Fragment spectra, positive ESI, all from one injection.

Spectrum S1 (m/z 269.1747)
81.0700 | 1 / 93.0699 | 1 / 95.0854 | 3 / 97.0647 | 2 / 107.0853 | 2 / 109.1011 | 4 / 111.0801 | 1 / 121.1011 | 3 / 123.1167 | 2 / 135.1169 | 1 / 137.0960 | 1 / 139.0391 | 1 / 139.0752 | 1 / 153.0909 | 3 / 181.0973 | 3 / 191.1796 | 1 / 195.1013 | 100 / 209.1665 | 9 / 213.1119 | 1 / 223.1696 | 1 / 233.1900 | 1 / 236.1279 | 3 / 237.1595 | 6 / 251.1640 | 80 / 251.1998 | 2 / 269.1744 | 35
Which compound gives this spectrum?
C15H25O4+; most likely C15H24O4 as [M+H]+. No structure assigned. Observed at 9.3 min.
Assigned peaks: 109.1011 C8H13+ (loss of C7H12O4); 195.1013 C11H15O3+ (loss of C4H10O); 251.1640 C15H23O3+ (loss of H2O); 269.1744 C15H25O4+ precursor

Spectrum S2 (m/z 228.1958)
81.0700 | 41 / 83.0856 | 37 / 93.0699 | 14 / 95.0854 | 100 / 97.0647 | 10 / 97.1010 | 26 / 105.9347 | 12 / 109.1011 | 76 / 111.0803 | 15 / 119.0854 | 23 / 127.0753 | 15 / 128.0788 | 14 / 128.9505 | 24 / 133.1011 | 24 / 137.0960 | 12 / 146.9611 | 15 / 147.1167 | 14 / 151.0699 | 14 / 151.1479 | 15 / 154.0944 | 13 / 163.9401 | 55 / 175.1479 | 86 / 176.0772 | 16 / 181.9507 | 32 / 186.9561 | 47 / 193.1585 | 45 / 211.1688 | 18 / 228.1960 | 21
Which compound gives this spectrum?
Composition C13H26NO2+; not identified further. Observed at 9.4 min.
Assigned peaks: 81.0700 C6H9+ (loss of C7H17NO2); 83.0856 C6H11+ (loss of C7H15NO2); 93.0699 C7H9+ (loss of C6H17NO2); 95.0854 C7H11+ (loss of C6H15NO2); 97.0647 C6H9O+ (loss of C7H17NO); 97.1010 C7H13+ (loss of C6H13NO2); 109.1011 C8H13+ (loss of C5H13NO2); 111.0803 C7H11O+ (loss of C6H15NO); 119.0854 C9H11+ (loss of C4H15NO2); 127.0753 C7H11O2+ (loss of C6H15N); 133.1011 C10H13+ (loss of C3H13NO2); 147.1167 C11H15+ (loss of C2H11NO2); 151.1479 C11H19+ (loss of C2H7NO2); 175.1479 C13H19+ (loss of 2 H2O + NH3); 193.1585 C13H21O+ (loss of H2O + NH3); 211.1688 C13H23O2+ (loss of NH3); 228.1960 C13H26NO2+ precursor

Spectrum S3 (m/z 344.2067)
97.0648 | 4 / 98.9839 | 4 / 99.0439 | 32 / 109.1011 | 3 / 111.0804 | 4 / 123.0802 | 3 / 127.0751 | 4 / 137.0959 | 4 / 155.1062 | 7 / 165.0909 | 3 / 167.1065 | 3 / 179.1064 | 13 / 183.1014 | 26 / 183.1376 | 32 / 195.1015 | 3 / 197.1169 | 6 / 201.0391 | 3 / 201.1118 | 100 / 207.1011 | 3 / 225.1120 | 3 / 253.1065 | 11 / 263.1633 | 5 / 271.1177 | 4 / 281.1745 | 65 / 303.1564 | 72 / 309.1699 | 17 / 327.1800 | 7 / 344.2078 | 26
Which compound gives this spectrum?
Composition C17H30NO6+; not identified further. Another ion of the same compound would help confirm this. Observed at 9.4 min.
Assigned peaks: 99.0439 C5H7O2+; 111.0804 C7H11O+; 155.1062 C9H15O2+ (loss of C8H15NO4); 179.1064 C11H15O2+ (loss of C6H15NO4); 183.1014 C10H15O3+ (loss of C7H15NO3); 183.1376 C11H19O2+ (loss of C6H11NO4); 197.1169 C11H17O3+ (loss of C6H13NO3); 201.1118 C10H17O4+ (loss of C7H13NO2); 263.1633 C16H23O3+ (loss of CH7NO3); 271.1177 C13H19O6+ (loss of C4H11N); 281.1745 C16H25O4+ (loss of CH5NO2); 309.1699 C17H25O5+ (loss of H2O + NH3); 327.1800 C17H27O6+ (loss of NH3); 344.2078 C17H30NO6+ precursor

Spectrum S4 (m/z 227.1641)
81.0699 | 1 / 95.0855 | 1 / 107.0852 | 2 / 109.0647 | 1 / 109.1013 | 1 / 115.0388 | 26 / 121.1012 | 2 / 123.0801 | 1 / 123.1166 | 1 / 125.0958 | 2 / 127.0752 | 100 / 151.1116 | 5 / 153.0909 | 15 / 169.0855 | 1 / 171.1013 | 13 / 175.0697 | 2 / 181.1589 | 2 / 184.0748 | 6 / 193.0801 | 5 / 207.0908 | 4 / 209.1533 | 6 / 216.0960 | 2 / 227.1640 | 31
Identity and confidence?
Composition C13H23O3+; not identified further. Observed at 9.4 min.
Assigned peaks: 115.0388 C5H7O3+ (loss of C8H16); 127.0752 C7H11O2+ (loss of C6H12O); 151.1116 C10H15O+ (loss of C3H8O2); 153.0909 C9H13O2+ (loss of C4H10O); 171.1013 C9H15O3+ (loss of C4H8); 209.1533 C13H21O2+ (loss of H2O); 227.1640 C13H23O3+ precursor

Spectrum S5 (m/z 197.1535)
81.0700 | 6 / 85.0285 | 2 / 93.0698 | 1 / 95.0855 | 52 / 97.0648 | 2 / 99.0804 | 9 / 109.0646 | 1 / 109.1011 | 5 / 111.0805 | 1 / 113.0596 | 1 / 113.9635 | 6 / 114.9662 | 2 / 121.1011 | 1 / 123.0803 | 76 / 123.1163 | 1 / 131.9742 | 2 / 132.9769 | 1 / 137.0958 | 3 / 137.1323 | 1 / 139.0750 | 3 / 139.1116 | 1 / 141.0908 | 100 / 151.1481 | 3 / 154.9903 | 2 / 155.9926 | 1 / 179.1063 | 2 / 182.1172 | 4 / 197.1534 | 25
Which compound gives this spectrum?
Composition C12H21O2+; not identified further. Observed at 9.4 min.
Assigned peaks: 81.0700 C6H9+ (loss of C6H12O2); 95.0855 C7H11+ (loss of C5H10O2); 99.0804 C6H11O+ (loss of C6H10O); 109.1011 C8H13+ (loss of C4H8O2); 141.0908 C8H13O2+ (loss of C4H8); 197.1534 C12H21O2+ precursor

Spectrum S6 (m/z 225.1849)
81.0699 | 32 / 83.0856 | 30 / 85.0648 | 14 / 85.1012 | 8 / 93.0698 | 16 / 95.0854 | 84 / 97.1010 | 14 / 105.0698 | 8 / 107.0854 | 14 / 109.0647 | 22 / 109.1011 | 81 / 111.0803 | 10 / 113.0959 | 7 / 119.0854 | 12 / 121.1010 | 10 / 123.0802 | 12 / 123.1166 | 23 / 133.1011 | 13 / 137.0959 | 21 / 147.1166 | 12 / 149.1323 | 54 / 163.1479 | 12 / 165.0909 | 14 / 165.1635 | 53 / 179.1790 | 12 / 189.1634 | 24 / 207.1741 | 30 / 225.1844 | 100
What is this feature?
Composition C14H25O2+; not identified further. Observed at 9.4 min.
Assigned peaks: 81.0699 C6H9+ (loss of C8H16O2); 83.0856 C6H11+ (loss of C8H14O2); 85.0648 C5H9O+ (loss of C9H16O); 85.1012 C6H13+ (loss of C8H12O2); 93.0698 C7H9+ (loss of C7H16O2); 95.0854 C7H11+ (loss of C7H14O2); 97.1010 C7H13+ (loss of C7H12O2); 105.0698 C8H9+ (loss of C6H16O2); 107.0854 C8H11+ (loss of C6H14O2); 109.0647 C7H9O+ (loss of C7H16O); 109.1011 C8H13+ (loss of C6H12O2); 111.0803 C7H11O+ (loss of C7H14O); 113.0959 C7H13O+ (loss of C7H12O); 119.0854 C9H11+ (loss of C5H14O2); 121.1010 C9H13+ (loss of C5H12O2); 123.1166 C9H15+ (loss of C5H10O2); 137.0959 C9H13O+ (loss of C5H12O); 147.1166 C11H15+ (loss of C3H10O2); 149.1323 C11H17+ (loss of C3H8O2); 163.1479 C12H19+ (loss of C2H6O2); 165.1635 C12H21+ (loss of C2H4O2); 179.1790 C13H23+ (loss of CH2O2); 189.1634 C14H21+ (loss of 2 H2O); 207.1741 C14H23O+ (loss of H2O); 225.1844 C14H25O2+ precursor

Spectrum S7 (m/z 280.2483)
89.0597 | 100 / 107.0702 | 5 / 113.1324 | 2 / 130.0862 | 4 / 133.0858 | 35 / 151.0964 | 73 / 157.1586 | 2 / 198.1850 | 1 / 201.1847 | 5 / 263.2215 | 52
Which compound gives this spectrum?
C14H34NO4+; most likely C14H30O4 as [M+NH4]+. No structure assigned. Likely class: Organooxygen compounds. Observed at 9.5 min.
Assigned peaks: 107.0702 C4H11O3+ (loss of C10H23NO); 151.0964 C6H15O4+ (loss of C8H19N); 201.1847 C12H25O2+ (loss of C2H9NO2); 263.2215 C14H31O4+ (loss of NH3)
Possible structures for C14H30O4 [M+NH4]+ (probability): 2-[2-(2-octoxyethoxy)ethoxy]ethanol, CCCCCCCCOCCOCCOCCO, p=43%; none of these, p=57%

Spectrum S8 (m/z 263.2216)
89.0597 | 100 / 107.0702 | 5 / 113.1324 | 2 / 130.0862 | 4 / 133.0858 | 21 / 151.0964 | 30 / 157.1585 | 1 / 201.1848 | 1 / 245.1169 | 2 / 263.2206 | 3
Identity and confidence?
Composition C14H31O4+; not identified further. Likely class: Organooxygen compounds. May be an in-source fragment of S7. Observed at 9.5 min.
Assigned peaks: 107.0702 C4H11O3+ (loss of C10H20O); 151.0964 C6H15O4+ (loss of C8H16); 263.2206 C14H31O4+ precursor

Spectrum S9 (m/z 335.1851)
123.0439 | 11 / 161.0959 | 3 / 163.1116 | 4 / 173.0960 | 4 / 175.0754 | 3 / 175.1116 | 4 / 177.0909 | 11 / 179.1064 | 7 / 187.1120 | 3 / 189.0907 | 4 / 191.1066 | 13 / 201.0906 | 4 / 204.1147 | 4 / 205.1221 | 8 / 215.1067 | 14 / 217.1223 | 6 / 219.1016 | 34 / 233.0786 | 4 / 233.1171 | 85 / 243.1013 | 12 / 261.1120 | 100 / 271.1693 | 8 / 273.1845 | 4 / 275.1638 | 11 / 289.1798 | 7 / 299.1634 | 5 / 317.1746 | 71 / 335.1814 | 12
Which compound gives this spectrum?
Composition C19H27O5+; not identified further. Observed at 9.5 min.
Assigned peaks: 123.0439 C7H7O2+; 173.0960 C12H13O+ (loss of C7H14O4); 175.1116 C12H15O+ (loss of C7H12O4); 177.0909 C11H13O2+ (loss of C8H14O3); 179.1064 C11H15O2+ (loss of C8H12O3); 191.1066 C12H15O2+ (loss of C7H12O3); 201.0906 C13H13O2+ (loss of C6H14O3); 205.1221 C13H17O2+ (loss of C6H10O3); 215.1067 C14H15O2+ (loss of C5H12O3); 217.1223 C14H17O2+ (loss of C5H10O3); 219.1016 C13H15O3+ (loss of C6H12O2); 233.1171 C14H17O3+ (loss of C5H10O2); 261.1120 C15H17O4+ (loss of C4H10O); 271.1693 C18H23O2+ (loss of CH2O2 + H2O); 273.1845 C18H25O2+ (loss of CH2O3); 275.1638 C17H23O3+ (loss of C2H4O2); 289.1798 C18H25O3+ (loss of CH2O2); 299.1634 C19H23O3+ (loss of 2 H2O); 317.1746 C19H25O4+ (loss of H2O); 335.1814 C19H27O5+ precursor

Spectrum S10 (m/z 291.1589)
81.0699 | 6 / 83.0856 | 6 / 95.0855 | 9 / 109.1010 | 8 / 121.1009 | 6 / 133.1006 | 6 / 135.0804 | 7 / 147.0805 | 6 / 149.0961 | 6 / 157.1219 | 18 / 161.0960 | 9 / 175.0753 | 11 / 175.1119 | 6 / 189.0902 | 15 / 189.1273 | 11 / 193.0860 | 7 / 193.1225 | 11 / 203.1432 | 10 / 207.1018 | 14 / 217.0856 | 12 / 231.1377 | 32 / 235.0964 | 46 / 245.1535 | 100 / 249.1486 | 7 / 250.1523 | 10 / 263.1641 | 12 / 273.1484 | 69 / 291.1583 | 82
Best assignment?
Level 3: related to the [M+H]+ ion of Terrecyclic Acid, C=C1C(=O)CC2C3CCC(C(=O)O)C12CC3(C)C, with +C2H2O (+42.0106 Da). Formula C17H22O4, [M+H]+. The scaffold is a hypothesis. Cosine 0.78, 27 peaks. Observed at 9.5 min.
Assigned peaks: 95.0855 C7H11+ (loss of C10H12O4); 121.1009 C9H13+ (loss of C8H10O4); 133.1006 C10H13+ (loss of C7H10O4); 135.0804 C9H11O+ (loss of C8H12O3); 147.0805 C10H11O+ (loss of C7H12O3); 149.0961 C10H13O+ (loss of C7H10O3); 161.0960 C11H13O+ (loss of C6H10O3); 175.0753 C11H11O2+ (loss of C6H12O2); 175.1119 C12H15O+ (loss of C5H8O3); 189.0902 C12H13O2+ (loss of C5H10O2); 189.1273 C13H17O+ (loss of C4H6O3); 193.0860 C11H13O3+ (loss of C6H10O); 203.1432 C14H19O+ (loss of C3H4O3); 207.1018 C12H15O3+ (loss of C5H8O); 217.0856 C13H13O3+ (loss of C4H10O); 231.1377 C15H19O2+ (loss of C2H4O2); 235.0964 C13H15O4+ (loss of C4H8); 245.1535 C16H21O2+ (loss of CH2O2); 249.1486 C15H21O3+ (loss of C2H2O); 263.1641 C16H23O3+ (loss of CO); 273.1484 C17H21O3+ (loss of H2O); 291.1583 C17H23O4+ precursor

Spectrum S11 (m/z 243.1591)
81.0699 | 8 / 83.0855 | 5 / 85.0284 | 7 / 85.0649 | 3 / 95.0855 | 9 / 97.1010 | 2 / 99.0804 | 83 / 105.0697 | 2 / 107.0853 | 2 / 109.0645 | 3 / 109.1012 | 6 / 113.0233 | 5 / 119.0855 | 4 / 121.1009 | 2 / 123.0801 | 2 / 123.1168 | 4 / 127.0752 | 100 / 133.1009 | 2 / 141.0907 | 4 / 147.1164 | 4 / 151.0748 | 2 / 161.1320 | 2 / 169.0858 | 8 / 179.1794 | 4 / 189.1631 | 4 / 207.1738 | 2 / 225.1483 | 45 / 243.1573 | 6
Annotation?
C13H23O4+; most likely C13H22O4 as [M+H]+. No structure assigned. Observed at 9.6 min.
Assigned peaks: 81.0699 C6H9+ (loss of C7H14O4); 83.0855 C6H11+ (loss of C7H12O4); 85.0284 C4H5O2+ (loss of C9H18O2); 95.0855 C7H11+ (loss of C6H12O4); 99.0804 C6H11O+ (loss of C7H12O3); 109.1012 C8H13+ (loss of C5H10O4); 113.0233 C5H5O3+ (loss of C8H18O); 123.1168 C9H15+ (loss of C4H8O4); 127.0752 C7H11O2+ (loss of C6H12O2); 141.0907 C8H13O2+ (loss of C5H10O2); 169.0858 C9H13O3+ (loss of C4H10O); 225.1483 C13H21O3+ (loss of H2O); 243.1573 C13H23O4+ precursor

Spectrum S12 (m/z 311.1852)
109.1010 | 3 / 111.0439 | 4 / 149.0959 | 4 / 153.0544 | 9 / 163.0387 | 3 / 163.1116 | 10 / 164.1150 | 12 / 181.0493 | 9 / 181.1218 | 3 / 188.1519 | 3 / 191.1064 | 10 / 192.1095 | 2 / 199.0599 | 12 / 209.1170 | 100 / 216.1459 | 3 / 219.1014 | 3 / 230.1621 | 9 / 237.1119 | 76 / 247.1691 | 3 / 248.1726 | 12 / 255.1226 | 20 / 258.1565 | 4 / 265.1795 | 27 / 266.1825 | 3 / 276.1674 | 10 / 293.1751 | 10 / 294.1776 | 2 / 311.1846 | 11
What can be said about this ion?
Composition C17H27O5+; not identified further. Observed at 9.6 min.
Assigned peaks: 153.0544 C8H9O3+ (loss of C9H18O2); 163.1116 C11H15O+ (loss of C6H12O4); 181.0493 C9H9O4+ (loss of C8H18O); 191.1064 C12H15O2+ (loss of C5H12O3); 199.0599 C9H11O5+ (loss of C8H16); 209.1170 C12H17O3+ (loss of C5H10O2); 237.1119 C13H17O4+ (loss of C4H10O); 255.1226 C13H19O5+ (loss of C4H8); 265.1795 C16H25O3+ (loss of CH2O2); 293.1751 C17H25O4+ (loss of H2O); 311.1846 C17H27O5+ precursor

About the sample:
Instrument: Q Exactive
This injection: run type: blank
Dataset: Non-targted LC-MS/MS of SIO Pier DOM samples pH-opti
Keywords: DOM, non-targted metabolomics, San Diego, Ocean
